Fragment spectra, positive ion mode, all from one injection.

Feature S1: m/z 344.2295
{"msms": {"163.0767": [100, "C10H11O2+ loss of C4H23NO6"],"105.0338": [96, "C7H5O+"],"133.0865": [35, "C6H13O3+ (*CCOCCOCCO)"],"89.0596": [28, "C4H9O2+ (*CCOCCO)"],"177.1170": 13,"327.2057": [9, "C14H31O8+ loss of NH3"],"106.0361": 7,"283.1755": [6, "C12H27O7+ (*OCCOCCOCCOCCOCCOCCO)"],"135.0868": 5}}
Call: Best structure, with high confidence: heptaethylene glycol, OCCOCCOCCOCCOCCOCCOCCO (C14H30O8, [M+NH4]+). Eluted at 2.6 min.
Ranked candidates for C14H30O8 [M+NH4]+: heptaethylene glycol, OCCOCCOCCOCCOCCOCCOCCO 0.95; something else 0.05

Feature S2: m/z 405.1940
{"msms": {"167.0717": [100, "C9H11O3+"],"163.0757": [11, "C10H11O2+"],"193.0887": 11,"168.0735": 8,"161.0588": [8, "C10H9O2+"],"181.0503": [6, "C9H9O4+"],"389.1885": 6,"149.0598": [6, "C9H9O2+"],"107.0500": [6, "C7H7O+"],"181.0908": 5,"231.0648": [5, "C13H11O4+ loss of C9H18O3"],"219.1010": [5, "C13H15O3+ loss of C9H14O4"],"263.0850": 5,"133.0665": [4, "C9H9O+"],"233.1160": [4, "C14H17O3+ loss of C8H12O4"],"140.0732": 4,"175.0762": 4,"245.0684": 4}}
Call: The ion is C22H29O7+. Eluted at 3.5 min.
Ranked candidates: COc1cc(CCC(=O)CC(O)CCc2cc(OC)c(O)c(OC)c2)ccc1O as [M+H]+ 0.09; 5,5'-Dimethoxysecoisolariciresinol, COc1cc(CC(CO)C(CO)Cc2cc(OC)c(O)c(OC)c2)cc(OC)c1O as [M+H-H2O]+ 0.04; COc1cc(CC(O)C(O)CC(O)CCc2cc(OC)c(O)c(OC)c2)ccc1O as [M+H-H2O]+ 0.04; something else 0.83

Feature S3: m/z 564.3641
{"msms": {"133.0867": [100, "C6H13O3+"],"337.1076": 52,"267.1604": [51, "C15H23O4+"],"89.0595": [44, "C4H9O2+"],"249.1136": [43, "C14H17O4+"],"177.1126": [34, "C8H17O4+"],"319.1089": 31,"547.3346": [29, "C24H51O13+ loss of NH3"],"323.1475": 25,"321.1351": 21,"365.1392": 19,"307.1527": [14, "C17H23O5+"],"181.0519": 13,"548.3405": 12,"301.1326": 11,"263.0852": 9,"301.0989": 8,"87.0416": 8,"245.0722": 8,"261.0487": 8,"221.1381": [8, "C10H21O5+"],"317.0684": 8}}
Call: The ion is C24H54NO13+. Likely class: Organooxygen compounds. Eluted at 3.3 min.

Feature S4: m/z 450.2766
{"msms": {"227.1314": 100,"245.1438": 77,"189.1134": [38, "C9H17O4+"],"125.0984": 35,"415.2391": 28,"397.2248": [23, "C21H33O7+ loss of 2 H2O + NH3"],"171.1040": 21,"228.1324": 19,"97.1032": [18, "C7H13+"],"447.2700": 12,"447.2324": 11,"143.1124": 11,"333.1752": 8,"246.1496": 7,"153.0932": 6,"448.2491": 6,"149.0985": 6,"126.1010": 6,"416.2403": 6,"109.1031": [6, "C8H13+"],"193.1224": [6, "C12H17O2+"],"391.2219": 5}}
Call: The ion is C21H40NO9+. Eluted at 4.9 min.

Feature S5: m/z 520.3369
{"msms": {"133.0867": [100, "C6H13O3+"],"89.0600": [66, "C4H9O2+"],"177.1132": [52, "C8H17O4+"],"503.3090": [27, "C22H47O12+ loss of NH3"],"337.1076": 17,"219.1047": 14,"134.0915": 10,"281.1420": 9,"291.1217": 9,"267.1600": 8,"221.1385": [8, "C10H21O5+"],"265.1373": 8,"504.3165": 8,"265.1075": 7,"87.0436": [7, "C4H7O2+"],"293.1372": 6,"131.0636": 5,"295.1507": 5,"251.1246": 4,"505.3182": 4,"165.0896": 4,"175.1006": 4}}
Call: Tentative: undecaethylene glycol (C22H46O12, [M+NH4]+), OCCOCCOCCOCCOCCOCCOCCOCCOCCOCCOCCO, or a close isomer. Eluted at 3.2 min.

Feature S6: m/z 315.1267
{"msms": {"149.0613": [100, "C9H9O2+ (*CCOC(=O)c1ccccc1)"],"107.0498": [39, "C7H7O+ (*C(=O)c1ccccc1)"],"105.0343": [33, "C7H5O+ benzoyl"],"133.0663": [10, "C9H9O+ loss of C9H10O4"],"150.0640": 9,"211.0788": 9,"147.0816": [4, "C10H11O+ loss of C8H8O4"],"187.1122": 4,"145.0671": 3,"156.0777": 2,"237.0926": 2,"279.1390": 2,"106.0371": 2,"225.0929": 2,"212.0802": 2,"108.0514": 1,"159.0827": 1,"161.0973": 1,"105.0682": 1,"241.0874": 1,"95.0485": 1,"125.0942": 1}}
Call: Best structure, with high confidence: Diethylene glycol dibenzoate, O=C(OCCOCCOC(=O)c1ccccc1)c1ccccc1 (C18H18O5, [M+H]+). Eluted at 3.9 min.
Ranked candidates for C18H18O5 [M+H]+: Diethylene glycol dibenzoate, O=C(OCCOCCOC(=O)c1ccccc1)c1ccccc1 0.90; something else 0.10

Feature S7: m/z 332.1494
{"msms": {"149.0604": [100, "C9H9O2+ (*CCOC(=O)c1ccccc1)"],"105.0330": [20, "C7H5O+ benzoyl"],"150.0632": 12,"106.0357": 3,"157.0848": 3,"266.1419": 1}}
Call: Best structure, with high confidence: Diethylene glycol dibenzoate, O=C(OCCOCCOC(=O)c1ccccc1)c1ccccc1 (C18H18O5, [M+NH4]+). Eluted at 0.8 min.
Ranked candidates for C18H18O5 [M+NH4]+: Diethylene glycol dibenzoate, O=C(OCCOCCOC(=O)c1ccccc1)c1ccccc1 0.97; something else 0.03

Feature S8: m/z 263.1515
{"msms": {"125.0970": [100, "C8H13O+ loss of C4H10O5"],"97.1011": [66, "C7H13+ loss of C5H10O6"],"107.0856": [49, "C8H11+ loss of C4H12O6"],"189.1148": 46,"171.1032": [42, "C9H15O3+ loss of C3H8O3"],"83.0860": [35, "C6H11+ loss of C6H12O6"],"227.1298": [27, "C12H19O4+ loss of 2 H2O"],"135.0821": [22, "C9H11O+ loss of C3H12O5"],"245.1384": [18, "C12H21O5+ loss of H2O"],"153.0912": [11, "C9H13O2+ loss of C3H10O4"],"81.0699": [8, "C6H9+ loss of C6H14O6"],"143.1062": [8, "C8H15O2+ loss of C4H8O4"],"98.1038": 8,"123.0785": 7,"109.1026": [7, "C8H13+ loss of C4H10O6"],"151.1137": 6,"83.0488": [6, "C5H7O+ loss of C7H16O5"],"79.0570": 6,"105.0704": 5,"160.0734": 5,"101.0997": 5,"117.0690": [4, "C9H9+ loss of C3H14O6"]}}
Call: C12H22O6, [M+H]+: MG 9:1;O2 or an isomer (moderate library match). Only the carbons, unsaturation and extra oxygens of the chain are known. Eluted at 3.4 min.

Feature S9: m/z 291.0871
{"msms": {"139.0388": [100, "C7H7O3+ loss of C8H8O3"],"123.0437": [59, "C7H7O2+ loss of C8H8O4"],"147.0446": [32, "C9H7O2+ loss of C6H8O4"],"161.0596": [20, "C10H9O2+ loss of C5H6O4"],"207.0654": [11, "C11H11O4+ loss of C4H4O2"],"165.0572": 9,"259.1158": 7,"119.0479": [7, "C8H7O+ loss of C7H8O5"],"179.0675": 7,"143.0483": [7, "C10H7O+ loss of C5H8O5"],"189.0585": 7,"124.0474": 5,"140.0426": 5,"153.0530": 5,"137.0205": 4,"163.0392": [4, "C9H7O3+ loss of C6H8O3"],"111.0443": [4, "C6H7O2+ loss of C9H8O4"],"151.0379": [4, "C8H7O3+ loss of C7H8O3"],"209.0341": 3,"177.0518": 3,"183.0252": 2,"151.0748": 2}}
Call: [M+H]+, C15H14O6, Oc1cc(O)c2c(c1)OC(c1ccc(O)c(O)c1)C(O)C2, epicatechin [level 2] The spectrum does not separate it from 3`,4,4`,5,7-Pentahydroxyflavan (Oc1cc(O)c2c(c1)OC(c1ccc(O)c(O)c1)CC2O). Eluted at 1.5 min.

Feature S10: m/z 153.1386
{"msms": {"153.1389": [100, "C9H17N2+ precursor"],"111.0908": [10, "C6H11N2+ loss of C3H6"],"109.0757": [8, "C6H9N2+ loss of C3H8"],"125.1081": [8, "C7H13N2+ loss of C2H4"],"136.0997": 6,"135.0920": 5,"110.0727": 5,"96.0809": [5, "C6H10N+ loss of C3H7N"],"151.1237": 5,"137.0943": 3,"123.0920": [2, "C7H11N2+ loss of C2H6"],"112.0946": 2,"95.0589": [2, "C5H7N2+ loss of C4H10"],"111.0558": 2,"83.0591": [2, "C4H7N2+ loss of C5H10"],"136.0793": 2}}
Call: The ion is C9H17N2+. Eluted at 12.1 min.

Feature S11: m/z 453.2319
{"msms": {"435.2213": [100, "C19H32N4NaO6+ loss of H2O"],"453.2330": [100, "C19H34N4NaO7+ precursor"],"436.2245": 30,"451.2127": 23,"251.1270": 7,"225.1136": 7,"181.0528": 7,"140.0693": 6}}
Call: Likely formula C19H34N4O7 ([M+Na]+, ion C19H34N4NaO7+). This ion alone may not settle the call. Eluted at 2.9 min.

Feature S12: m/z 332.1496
{"msms": {"149.0599": [100, "C9H9O2+ (*CCOC(=O)c1ccccc1)"],"105.0328": [24, "C7H5O+ benzoyl"],"150.0625": 12,"190.9590": 3,"181.0502": 2,"106.0366": 2,"162.9727": 1,"199.0605": 1,"151.0437": 1,"151.0712": 1,"136.0613": 1}}
Call: Best structure, with high confidence: Diethylene glycol dibenzoate, O=C(OCCOCCOC(=O)c1ccccc1)c1ccccc1 (C18H18O5, [M+NH4]+). Likely class: Benzene and substituted derivatives. Eluted at 0.4 min.
Ranked candidates for C18H18O5 [M+NH4]+: Diethylene glycol dibenzoate, O=C(OCCOCCOC(=O)c1ccccc1)c1ccccc1 0.97; something else 0.03

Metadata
Organism: Homo sapiens
Acquired on: maXis
Preparation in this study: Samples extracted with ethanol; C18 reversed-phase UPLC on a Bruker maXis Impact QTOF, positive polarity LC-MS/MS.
Material: skin swab
Clinical group: healthy late preterm infant
Method: C18 RP-UPLC maXis Impact positive mode
